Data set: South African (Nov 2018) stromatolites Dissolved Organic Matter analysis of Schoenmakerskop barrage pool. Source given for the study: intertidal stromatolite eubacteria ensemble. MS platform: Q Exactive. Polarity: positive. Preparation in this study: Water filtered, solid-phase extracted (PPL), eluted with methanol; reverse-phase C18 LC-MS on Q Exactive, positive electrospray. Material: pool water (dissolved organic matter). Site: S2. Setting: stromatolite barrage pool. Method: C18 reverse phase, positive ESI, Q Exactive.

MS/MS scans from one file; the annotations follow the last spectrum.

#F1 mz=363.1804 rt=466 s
strong: 81.0700 [C6H9+] 95.0855 [C7H11+] 107.0855 [C8H11+] 109.1012 [C8H13+] 119.0857 [C9H11+] 299.1640 [C19H23O3+] 317.1750 [C19H25O4+] 327.1588 [C20H23O4+] 345.1693 [C20H25O5+] 363.1783 [precursor]
#F2 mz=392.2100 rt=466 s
strong: 81.0700 [C6H9+] 88.0393 [C3H6NO2+] 95.0855 [C7H11+] 137.1324 [C10H17+] 174.0760 [C7H12NO4+] 180.0688 [C6H14NO3S+] 268.1906 [C15H26NO3+] 328.2117 [C17H30NO5+] | weak: 144.0654 [C6H10NO3+] 392.2104 [precursor]
#F3 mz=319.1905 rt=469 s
strong: 95.0855 [C7H11+] 107.0855 [C8H11+] 109.0647 [C7H9O+] 109.1011 [C8H13+] 155.0702 [C8H11O3+] 165.1273 [C11H17O+] 179.0701 [C10H11O3+] 245.1169 [C15H17O3+] 301.1801 [C19H25O3+] 319.1906 [precursor]
#F4 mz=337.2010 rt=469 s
strong: 97.0284 [C5H5O2+] 151.0753 [C9H11O2+] 189.1272 [C13H17O+] 207.1378 [C13H19O2+] 235.1328 [C14H19O3+] 319.1903 [C19H27O4+] 337.2005 [precursor] | weak: 109.0648 [C7H9O+] 109.1011 [C8H13+] 305.1748 [C18H25O4+]
#F5 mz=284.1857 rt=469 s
strong: 121.1011 145.1011 [C11H13+] 147.0440 [C9H7O2+] 147.1167 [C11H15+] 171.1166 [C13H15+] 189.1273 [C13H17O+] 221.1176 [C13H17O3+] 231.1379 [C15H19O2+] 249.1486 [C15H21O3+] 267.1588 [C15H23O4+]
#F6 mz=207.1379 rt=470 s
strong: 95.0491 [C6H7O+] 137.0596 [C8H9O2+] 165.1273 [C11H17O+] 207.1378 [precursor] | weak: 109.0647 [C7H9O+] 119.0854 [C9H11+] 121.1010 147.1167 [C11H15+] 151.0753 [C9H11O2+] 161.0961 [C11H13O+]
#F7 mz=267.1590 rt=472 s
strong: 109.1012 [C8H13+] 121.1011 147.1167 [C11H15+] 165.0909 [C10H13O2+] 189.1273 [C13H17O+] 207.1376 [C13H19O2+] 221.1535 [C14H21O2+] 231.1382 [C15H19O2+] 249.1485 [C15H21O3+] 267.1579 [precursor]
#F8 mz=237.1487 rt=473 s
strong: 119.0855 [C9H11+] 131.0854 [C10H11+] 138.0674 [C8H10O2+•] 145.1010 [C11H13+] 159.1168 [C12H15+] 173.1324 [C13H17+] 177.1273 [C12H17O+] 191.1429 [C13H19O+] 219.1379 [C14H19O2+] 237.1485 [precursor]
#F9 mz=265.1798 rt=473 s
strong: 97.0648 [C6H9O+] 131.0854 [C10H11+] 135.0803 [C9H11O+] 145.1010 [C11H13+] 149.0960 [C10H13O+] 187.1479 [C14H19+] 189.1272 [C13H17O+] 191.1428 [C13H19O+] 233.1535 [C15H21O2+] 265.1796 [precursor]
#F10 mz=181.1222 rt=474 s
strong: 135.1166 [C10H15+] 163.1116 [C11H15O+] 181.1221 [precursor] | weak: 81.0700 [C6H9+] 93.0698 [C7H9+] 95.0854 [C7H11+] 107.0854 [C8H11+] 121.1011 139.0752 [C8H11O2+] 145.1010 [C11H13+]
#F11 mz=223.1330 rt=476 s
strong: 107.0855 [C8H11+] 109.1011 [C8H13+] 223.1326 [precursor] | weak: 121.1010 125.0960 [C8H13O+] 127.1116 [C8H15O+] 163.1116 [C11H15O+] 181.1222 [C11H17O2+] 182.1256 205.1219 [C13H17O2+]
#F12 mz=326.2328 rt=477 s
strong: 95.0855 [C7H11+] 109.1011 [C8H13+] 113.0960 [C7H13O+] 137.0961 [C9H13O+] 149.0961 [C10H13O+] 173.1324 [C13H17+] 207.1379 [C13H19O2+] 215.1431 [C15H19O+] 273.1848 [C18H25O2+] 291.1951 [C18H27O3+]
#F13 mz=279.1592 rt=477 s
strong: 93.0699 [C7H9+] 105.0699 [C8H9+] 119.0855 [C9H11+] 147.0804 [C10H11O+] 173.1324 [C13H17+] 215.1431 [C15H19O+] 233.1535 [C15H21O2+] 243.1380 [C16H19O2+] 261.1485 [C16H21O3+] 279.1563 [precursor]
#F14 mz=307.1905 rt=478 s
strong: 81.0701 [C6H9+] 95.0856 [C7H11+] 99.0442 [C5H7O2+] 107.0855 [C8H11+] 109.1012 [C8H13+] 135.0804 [C9H11O+] 137.1325 [C10H17+] 271.1693 [C18H23O2+] 289.1798 [C18H25O3+] 307.1902 [precursor]
#F15 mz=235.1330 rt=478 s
strong: 119.0854 [C9H11+] 121.1011 133.1011 [C10H13+] 147.1167 [C11H15+] 165.0546 [C9H9O3+] 165.1273 [C11H17O+] 175.1116 [C12H15O+] 189.1272 [C13H17O+] 217.1224 [C14H17O2+] 235.1328 [precursor]
#F16 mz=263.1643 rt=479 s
strong: 99.0441 [C5H7O2+] 147.0804 [C10H11O+] 161.0960 [C11H13O+] 189.0909 [C12H13O2+] 207.1015 [C12H15O3+] 245.1535 [C16H21O2+] 263.1640 [precursor] | weak: 119.0855 [C9H11+] 137.0960 [C9H13O+] 203.1430 [C14H19O+]
#F17 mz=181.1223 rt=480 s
strong: 107.0855 [C8H11+] 135.1168 [C10H15+] 163.1117 [C11H15O+] 181.1222 [precursor] | weak: 93.0699 [C7H9+] 95.0855 [C7H11+] 121.1011 125.0597 [C7H9O2+] 145.1011 [C11H13+] 163.0754
#F18 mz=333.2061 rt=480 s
strong: 81.0700 [C6H9+] 95.0856 [C7H11+] 107.0855 [C8H11+] 109.1012 [C8H13+] 119.0854 [C9H11+] 145.1011 [C11H13+] 297.1849 [C20H25O2+] 315.1588 315.1957 [C20H27O3+] 333.2058 [precursor]
#F19 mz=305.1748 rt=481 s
strong: 109.0648 [C7H9O+] 149.0598 [C9H9O2+] 151.0755 [C9H11O2+] 161.0962 [C11H13O+] 163.0753 [C10H11O2+] 205.1223 [C13H17O2+] 245.1535 [C16H21O2+] 247.1329 [C15H19O3+] 287.1642 [C18H23O3+] 305.1743 [precursor]
#F20 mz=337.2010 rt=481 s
strong: 81.0700 [C6H9+] 85.0649 [C5H9O+] 93.0699 [C7H9+] 97.0284 [C5H5O2+] 129.0910 [C7H13O2+] 151.0754 [C9H11O2+] 165.1275 [C11H17O+] 209.1534 [C13H21O2+] 235.1329 [C14H19O3+] 337.2010 [precursor]

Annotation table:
F1 (363.1804): Likely formula C20H26O6 ([M+H]+, ion C20H27O6+).
F2 (392.2100): Tentative composition C18H34NO6S+.
F3 (319.1905): The ion is C19H27O4+.
F4 (337.2010): The ion is C19H29O5+.
F5 (284.1857): The ion is C15H26NO4+.
F6 (207.1379): The ion is C13H19O2+.
F7 (267.1590): The ion is C15H23O4+. Co-elutes with F5, which gives this ion as a fragment: possibly formed in the source.
F8 (237.1487): Likely formula C14H20O3 ([M+H]+, ion C14H21O3+).
F9 (265.1798): Likely formula C16H24O3 ([M+H]+, ion C16H25O3+).
F10 (181.1222): Putatively Dihydroactinidiolide (C11H16O2, [M+H]+): CC1(C)CCCC2(C)OC(=O)C=C12. Class: Organoheterocyclic compounds > Benzofurans.
F11 (223.1330): The ion is C13H19O3+.
F12 (326.2328): The ion is C18H32NO4+.
F13 (279.1592): Likely formula C16H22O4 ([M+H]+, ion C16H23O4+).
F14 (307.1905): The ion is C18H27O4+.
F15 (235.1330): The ion is C14H19O3+.
F16 (263.1643): The ion is C16H23O3+.
F17 (181.1223): Dihydroactinidiolide, C11H16O2, [M+H]+, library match (level 2). SMILES CC1(C)CCCC2(C)OC(=O)C=C12. Belongs to Organoheterocyclic compounds > Benzofurans.
F18 (333.2061): The ion is C20H29O4+.
F19 (305.1748): The ion is C18H25O4+.
F20 (337.2010): The ion is C19H29O5+.
